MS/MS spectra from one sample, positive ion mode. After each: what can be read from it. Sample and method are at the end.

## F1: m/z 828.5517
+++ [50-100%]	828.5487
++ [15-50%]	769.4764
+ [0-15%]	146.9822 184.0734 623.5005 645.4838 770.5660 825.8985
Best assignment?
Ion C46H80NNaO8P+, likely [M+Na]+ of C46H80NO8P; structure open. Class: Glycerophospholipids. Confidence 0.92. RT = 6.1 min.
Peaks: 828.5487 C46H80NNaO8P+ (precursor) | 769.4764 C43H71NaO8P+ loss of C3H9N

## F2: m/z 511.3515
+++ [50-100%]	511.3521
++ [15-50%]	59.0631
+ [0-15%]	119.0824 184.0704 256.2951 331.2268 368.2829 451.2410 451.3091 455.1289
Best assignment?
Not annotated. RT = 3.2 min

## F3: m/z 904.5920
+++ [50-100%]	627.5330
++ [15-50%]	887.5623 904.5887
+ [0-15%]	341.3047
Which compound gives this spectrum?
Ion C47H87NO13P+, likely [M+NH4]+ of C47H83O13P; structure open. Confidence 0.99. RT = 6.0 min.
Peaks: 904.5887 C47H87NO13P+ (precursor) | 887.5623 C47H84O13P+ loss of NH3 | 627.5330 C41H71O4+ | 341.3047 C21H41O3+

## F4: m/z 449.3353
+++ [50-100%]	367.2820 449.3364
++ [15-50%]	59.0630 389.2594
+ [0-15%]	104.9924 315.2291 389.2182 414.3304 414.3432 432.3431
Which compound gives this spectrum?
No confident match or formula. RT = 3.2 min

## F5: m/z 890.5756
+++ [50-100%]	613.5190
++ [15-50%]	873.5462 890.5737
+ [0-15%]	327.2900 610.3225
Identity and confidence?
Level 3: PI 37:4 | C46H81O13P | [M+NH4]+. RT = 5.6 min.
Peaks: 890.5737 C46H85NO13P+ (precursor) | 873.5462 C46H82O13P+ loss of NH3 | 613.5190 C40H69O4+ | 327.2900 C20H39O3+

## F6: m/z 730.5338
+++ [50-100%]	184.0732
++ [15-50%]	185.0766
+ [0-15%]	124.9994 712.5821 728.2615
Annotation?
Level 3: PC 32:2 | C40H76NO8P | [M+H]+. RT = 5.9 min.
Peaks: 184.0732 C5H15NO4P+

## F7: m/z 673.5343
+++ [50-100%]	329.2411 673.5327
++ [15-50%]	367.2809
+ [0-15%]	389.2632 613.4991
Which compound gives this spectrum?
Not annotated. RT = 3.2 min

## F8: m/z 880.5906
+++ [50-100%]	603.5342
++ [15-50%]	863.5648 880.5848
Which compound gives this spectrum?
Ion C45H87NO13P+, likely [M+NH4]+ of C45H83O13P; structure open. Class: Glycerophospholipids. Confidence 1.00. RT = 5.9 min.
Peaks: 880.5848 C45H87NO13P+ (precursor) | 863.5648 C45H84O13P+ loss of NH3 | 603.5342 C39H71O4+

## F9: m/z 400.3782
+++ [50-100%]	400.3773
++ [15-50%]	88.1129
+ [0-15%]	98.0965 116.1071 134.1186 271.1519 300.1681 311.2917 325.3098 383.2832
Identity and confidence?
Ion C24H50NO3+, likely [M+H]+ of C24H49NO3; structure open. Class: Fatty Acyls. Confidence 0.96. RT = 4.3 min.
Peaks: 400.3773 C24H50NO3+ (precursor) | 325.3098 C21H41O2+ loss of C3H9NO | 134.1186 C6H16NO2+ | 116.1071 C6H14NO+ | 98.0965 C6H12N+ | 88.1129 C5H14N+
Chance of each structure for C24H49NO3 [M+H]+: N,N-bis(3-hydroxypropyl)octadecanamide, CCCCCCCCCCCCCCCCCC(=O)N(CCCO)CCCO: 0.10 | N,N-bis(2-hydroxypropyl)octadecanamide, CCCCCCCCCCCCCCCCCC(=O)N(CC(C)O)CC(C)O: 0.04 | none of these: 0.86

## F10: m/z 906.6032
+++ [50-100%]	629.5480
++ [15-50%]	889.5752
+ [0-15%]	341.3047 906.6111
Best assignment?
Fragments are those of a phosphatidylinositol. Mass fits PI 38:3, C47H85O13P, as [M+NH4]+. RT = 6.2 min.
Peaks: 906.6111 C47H89NO13P+ (precursor) | 629.5480 C41H73O4+

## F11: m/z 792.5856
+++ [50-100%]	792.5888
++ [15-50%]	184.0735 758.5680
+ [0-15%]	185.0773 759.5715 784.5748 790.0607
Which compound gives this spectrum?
Level 3: PC O-38:6 | C46H82NO7P | [M+H]+. RT = 6.2 min.
Peaks: 792.5888 C46H83NO7P+ (precursor) | 184.0735 C5H15NO4P+

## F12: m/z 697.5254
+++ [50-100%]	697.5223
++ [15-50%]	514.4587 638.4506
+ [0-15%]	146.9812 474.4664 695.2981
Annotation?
Lipid SM 32:1;O2 (C37H75N2O6P, [M+Na]+); chains and positions are not fixed. Confidence 0.96. RT = 5.1 min.
Peaks: 697.5223 C37H75N2NaO6P+ (precursor) | 638.4506 C34H66NNaO6P+ loss of C3H9N | 514.4587 C32H61NNaO2+

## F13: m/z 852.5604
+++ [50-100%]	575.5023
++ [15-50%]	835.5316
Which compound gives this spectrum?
Ion C43H83NO13P+, likely [M+NH4]+ of C43H79O13P; structure open. Class: Glycerophospholipids. Confidence 0.97. RT = 5.3 min.
Peaks: 835.5316 C43H80O13P+ loss of NH3 | 575.5023 C37H67O4+

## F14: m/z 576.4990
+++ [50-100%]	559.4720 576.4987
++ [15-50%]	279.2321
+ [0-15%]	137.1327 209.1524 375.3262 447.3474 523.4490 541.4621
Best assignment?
Ion C36H66NO4+, likely [M+NH4]+ of C36H62O4; structure open. Class: Fatty Acyls. Confidence 0.98. RT = 4.2 min.
Peaks: 576.4987 C36H66NO4+ (precursor) | 559.4720 C36H63O4+ loss of NH3 | 541.4621 C36H61O3+ loss of H2O + NH3 | 523.4490 C36H59O2+ loss of 2 H2O + NH3 | 279.2321 C18H31O2+

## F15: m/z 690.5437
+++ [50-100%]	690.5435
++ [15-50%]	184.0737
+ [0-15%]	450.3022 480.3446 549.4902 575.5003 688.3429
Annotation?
Lipid: PC O-30:1 (C38H76NO7P, [M+H]+). Only the total of carbons and double bonds is known. RT = 6.2 min.
Peaks: 690.5435 C38H77NO7P+ (precursor) | 549.4902 C35H65O4+ | 184.0737 C5H15NO4P+

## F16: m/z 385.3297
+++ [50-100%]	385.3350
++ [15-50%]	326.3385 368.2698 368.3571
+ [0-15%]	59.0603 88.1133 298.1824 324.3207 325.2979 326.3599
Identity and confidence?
Unknown. RT = 4.0 min

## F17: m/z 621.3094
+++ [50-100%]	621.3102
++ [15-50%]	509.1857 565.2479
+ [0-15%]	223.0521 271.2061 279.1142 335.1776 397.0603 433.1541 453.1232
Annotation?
Ion C33H51O7P2+, likely [M+H]+ of C33H50O7P2; structure open. Class: Benzene and substituted derivatives. Confidence 0.92. RT = 4.8 min.
Peaks: 621.3102 C33H51O7P2+ (precursor) | 565.2479 C29H43O7P2+ loss of C4H8 | 509.1857 C25H35O7P2+ | 453.1232 C21H27O7P2+ | 433.1541 C19H31O7P2+ | 397.0603 C17H19O7P2+ | 335.1776 C19H28O3P+ | 279.1142 C15H20O3P+ | 271.2061 C19H27O+ | 223.0521 C11H12O3P+
Chance of each structure for C33H50O7P2 [M+H]+: CC(C)(C)c1ccc(OP2OCC3(CO2)COP(=O)(Oc2ccc(C(C)(C)C)cc2C(C)(C)C)OC3)c(C(C)(C)C)c1: 0.30 | CC(C)(C)c1ccc(OP2(=O)OCC3(CO2)COP(=O)(c2ccc(C(C)(C)C)cc2C(C)(C)C)OC3)c(C(C)(C)C)c1 (in silico): 0.04 | none of these: 0.66

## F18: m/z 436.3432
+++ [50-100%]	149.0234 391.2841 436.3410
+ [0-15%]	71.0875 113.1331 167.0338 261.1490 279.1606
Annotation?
Ion C26H46NO4+, likely [M+NH4]+ of C26H42O4; structure open. Confidence 0.94. RT = 3.9 min.
Peaks: 436.3410 C26H46NO4+ (precursor) | 391.2841 C24H39O4+ loss of C2H7N | 279.1606 C16H23O4+ | 167.0338 C8H7O4+ | 149.0234 C8H5O3+ | 113.1331 C8H17+

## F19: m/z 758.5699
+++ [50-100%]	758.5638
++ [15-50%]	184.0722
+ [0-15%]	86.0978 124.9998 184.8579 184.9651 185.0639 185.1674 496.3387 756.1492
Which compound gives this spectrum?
Fragments are those of a phosphatidylcholine. Mass fits PC 34:2, C42H80NO8P, as [M+H]+. Sum composition; the individual chains are not resolved. RT = 6.1 min.
Peaks: 758.5638 C42H81NO8P+ (precursor) | 496.3387 C24H51NO7P+ | 184.0722 C9H12O4+• | 124.9998 C2H6O4P+

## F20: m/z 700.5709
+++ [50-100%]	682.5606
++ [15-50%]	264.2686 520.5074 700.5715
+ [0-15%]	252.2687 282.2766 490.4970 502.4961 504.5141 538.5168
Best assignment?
Lipid: HexCer 18:1;O2/16:0 (C40H77NO8, [M+H]+). RT = 6.1 min.
Peaks: 700.5715 C40H78NO8+ (precursor) | 682.5606 C40H76NO7+ loss of H2O | 538.5168 C34H68NO3+ | 520.5074 C34H66NO2+ | 502.4961 C34H64NO+ | 264.2686 C18H34N+

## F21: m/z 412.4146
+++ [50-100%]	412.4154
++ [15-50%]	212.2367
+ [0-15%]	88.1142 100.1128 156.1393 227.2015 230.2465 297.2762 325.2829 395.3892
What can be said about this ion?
Ion C26H54NO2+, likely [M+H]+ of C26H53NO2; structure open. Class: Fatty Acyls. Confidence 0.98. RT = 5.7 min.
Peaks: 412.4154 C26H54NO2+ (precursor) | 395.3892 C26H51O2+ loss of NH3 | 227.2015 C14H27O2+ | 212.2367 C14H30N+ | 156.1393 C9H18NO+ | 100.1128 C6H14N+
Chance of each structure for C26H53NO2 [M+H]+: CCCCCCCCCCCCNCCOC(=O)CCCCCCCCCCC (in silico): 0.14 | none of these: 0.86

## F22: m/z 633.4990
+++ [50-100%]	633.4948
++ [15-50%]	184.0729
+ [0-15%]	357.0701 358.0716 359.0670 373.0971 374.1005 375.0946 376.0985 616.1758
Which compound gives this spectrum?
Fragments are those of a sphingomyelin. Mass fits SM 29:1;O2, C34H69N2O6P, as [M+H]+. RT = 3.9 min.
Peaks: 633.4948 C34H70N2O6P+ (precursor) | 184.0729 C5H15NO4P+

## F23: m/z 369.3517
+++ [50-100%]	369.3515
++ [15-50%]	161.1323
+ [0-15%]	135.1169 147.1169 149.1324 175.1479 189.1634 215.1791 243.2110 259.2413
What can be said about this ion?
Ion formula C27H45+; adduct and structure open. Class: Steroids and steroid derivatives. Confidence 1.00. RT = 5.9 min.
Peaks: 369.3515 C27H45+ (precursor) | 259.2413 C19H31+ | 243.2110 C18H27+ | 215.1791 C16H23+ | 189.1634 C14H21+ | 175.1479 C13H19+ | 161.1323 C12H17+ | 149.1324 C11H17+ | 147.1169 C11H15+ | 135.1169 C10H15+

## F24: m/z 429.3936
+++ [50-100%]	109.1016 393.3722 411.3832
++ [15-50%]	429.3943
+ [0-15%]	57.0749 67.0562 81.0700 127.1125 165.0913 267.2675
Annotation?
Ion C26H53O4+, likely [M+H]+ of C26H52O4; structure open. Class: Fatty Acyls. Confidence 1.00. RT = 4.5 min.
Peaks: 429.3943 C26H53O4+ (precursor) | 411.3832 C26H51O3+ loss of H2O | 393.3722 C26H49O2+ loss of 2 H2O | 267.2675 C18H35O+ | 127.1125 C8H15O+ | 109.1016 C8H13+

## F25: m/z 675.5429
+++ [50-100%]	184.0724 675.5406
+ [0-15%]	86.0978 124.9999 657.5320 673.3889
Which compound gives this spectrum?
Fragments are those of a sphingomyelin. Mass fits SM 32:1;O2, C37H75N2O6P, as [M+H]+. RT = 5.0 min.
Peaks: 675.5406 C37H76N2O6P+ (precursor) | 657.5320 C37H74N2O5P+ loss of H2O | 184.0724 C5H15NO4P+ | 124.9999 C2H6O4P+

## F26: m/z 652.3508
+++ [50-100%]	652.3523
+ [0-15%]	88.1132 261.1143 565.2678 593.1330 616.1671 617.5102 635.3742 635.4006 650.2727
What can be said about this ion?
Unknown. RT = 3.4 min

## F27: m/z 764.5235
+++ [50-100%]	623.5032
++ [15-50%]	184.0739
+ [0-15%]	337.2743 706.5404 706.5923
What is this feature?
Ion formula C43H75NO8P+; adduct and structure open. Class: Glycerophospholipids. Confidence 0.99. RT = 6.0 min.
Peaks: 623.5032 C41H67O4+ | 337.2743 C21H37O3+ | 184.0739 C5H15NO4P+

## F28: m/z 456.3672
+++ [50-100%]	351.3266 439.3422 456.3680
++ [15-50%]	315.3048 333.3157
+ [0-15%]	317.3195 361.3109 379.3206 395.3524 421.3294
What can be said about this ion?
Ion C26H50NO5+, likely [M+NH4]+ of C26H46O5; structure open. Class: Fatty Acyls. Confidence 0.99. RT = 3.9 min.
Peaks: 456.3680 C26H50NO5+ (precursor) | 439.3422 C26H47O5+ loss of NH3 | 421.3294 C26H45O4+ loss of H2O + NH3 | 395.3524 C25H47O3+ loss of CH3NO2 | 379.3206 C24H43O3+ loss of C2H7NO2 | 361.3109 C24H41O2+ loss of C2H9NO3 | 351.3266 C23H43O2+ | 333.3157 C23H41O+ | 317.3195 C23H41+ | 315.3048 C23H39+
Chance of each structure for C26H46O5 [M+NH4]+: CCCCCCCCCCCCCCCCCC=C1CC(CO)(COC(C)=O)OC1=O: 0.46 | none of these: 0.54

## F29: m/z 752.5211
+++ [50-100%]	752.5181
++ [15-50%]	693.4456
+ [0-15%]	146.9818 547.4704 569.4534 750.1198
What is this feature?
Ion C40H76NNaO8P+, likely [M+Na]+ of C40H76NO8P; structure open. Class: Glycerophospholipids. Confidence 0.98. RT = 5.6 min.
Peaks: 752.5181 C40H76NNaO8P+ (precursor) | 693.4456 C37H67NaO8P+ loss of C3H9N | 146.9818 C2H5NaO4P+

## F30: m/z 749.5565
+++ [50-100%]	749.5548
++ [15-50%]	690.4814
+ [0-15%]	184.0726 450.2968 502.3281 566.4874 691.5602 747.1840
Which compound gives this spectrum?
Ion C41H79N2NaO6P+, likely [M+Na]+ of C41H79N2O6P; structure open. Class: Sphingolipids. Confidence 0.99. RT = 5.5 min.
Peaks: 749.5548 C41H79N2NaO6P+ (precursor) | 690.4814 C38H70NNaO6P+ loss of C3H9N

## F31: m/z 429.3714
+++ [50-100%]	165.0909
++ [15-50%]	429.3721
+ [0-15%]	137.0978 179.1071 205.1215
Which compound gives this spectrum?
Ion formula C29H49O2+; adduct and structure open. Confidence 0.99. RT = 4.8 min.
Peaks: 429.3721 C29H49O2+ (precursor) | 205.1215 C13H17O2+ | 165.0909 C10H13O2+

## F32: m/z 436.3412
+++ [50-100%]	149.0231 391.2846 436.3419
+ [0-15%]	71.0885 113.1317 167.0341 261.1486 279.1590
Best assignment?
Ion C26H46NO4+, likely [M+NH4]+ of C26H42O4; structure open. Class: Benzene and substituted derivatives. Confidence 0.94. RT = 3.4 min.
Peaks: 436.3419 C26H46NO4+ (precursor) | 391.2846 C24H39O4+ loss of C2H7N | 279.1590 C16H23O4+ | 167.0341 C8H7O4+ | 149.0231 C8H5O3+

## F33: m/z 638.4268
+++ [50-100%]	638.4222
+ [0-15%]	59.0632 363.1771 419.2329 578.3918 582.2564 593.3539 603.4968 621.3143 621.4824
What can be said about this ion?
Unknown. RT = 3.1 min

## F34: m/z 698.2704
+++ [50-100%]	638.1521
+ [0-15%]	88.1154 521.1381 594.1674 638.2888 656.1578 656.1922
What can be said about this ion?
Unknown. RT = 3.9 min

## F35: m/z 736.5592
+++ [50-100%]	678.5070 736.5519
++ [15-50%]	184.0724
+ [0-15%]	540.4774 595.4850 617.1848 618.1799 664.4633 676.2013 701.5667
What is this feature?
Unassigned. RT = 5.2 min

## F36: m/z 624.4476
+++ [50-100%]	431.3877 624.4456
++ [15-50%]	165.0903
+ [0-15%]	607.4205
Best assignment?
Ion C35H62NO8+, likely [M+NH4]+ of C35H58O8; structure open. Class: Prenol lipids. Confidence 1.00. RT = 3.1 min.
Peaks: 624.4456 C35H62NO8+ (precursor) | 607.4205 C35H59O8+ loss of NH3 | 431.3877 C29H51O2+ | 165.0903 C10H13O2+
Chance of each structure for C35H58O8 [M+NH4]+: Cc1c(C)c2c(c(C)c1OC1OC(C(=O)O)C(O)C(O)C1O)CCC(C)(CCCC(C)CCCC(C)CCCC(C)C)O2 (in silico): 0.23 | none of these: 0.77

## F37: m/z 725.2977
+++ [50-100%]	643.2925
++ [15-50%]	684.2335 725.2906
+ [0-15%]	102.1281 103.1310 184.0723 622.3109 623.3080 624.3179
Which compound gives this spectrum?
Not annotated. RT = 4.7 min

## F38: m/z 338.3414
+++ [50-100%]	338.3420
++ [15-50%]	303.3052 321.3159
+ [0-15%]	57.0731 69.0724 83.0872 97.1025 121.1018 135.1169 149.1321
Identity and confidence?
Ion formula C22H44NO+; adduct and structure open. Confidence 1.00. RT = 4.4 min.
Peaks: 338.3420 C22H44NO+ (precursor) | 321.3159 C22H41O+ loss of NH3 | 303.3052 C22H39+ loss of H2O + NH3 | 149.1321 C11H17+ | 135.1169 C10H15+ | 121.1018 C9H13+

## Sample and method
Run type: pooled QC
Method: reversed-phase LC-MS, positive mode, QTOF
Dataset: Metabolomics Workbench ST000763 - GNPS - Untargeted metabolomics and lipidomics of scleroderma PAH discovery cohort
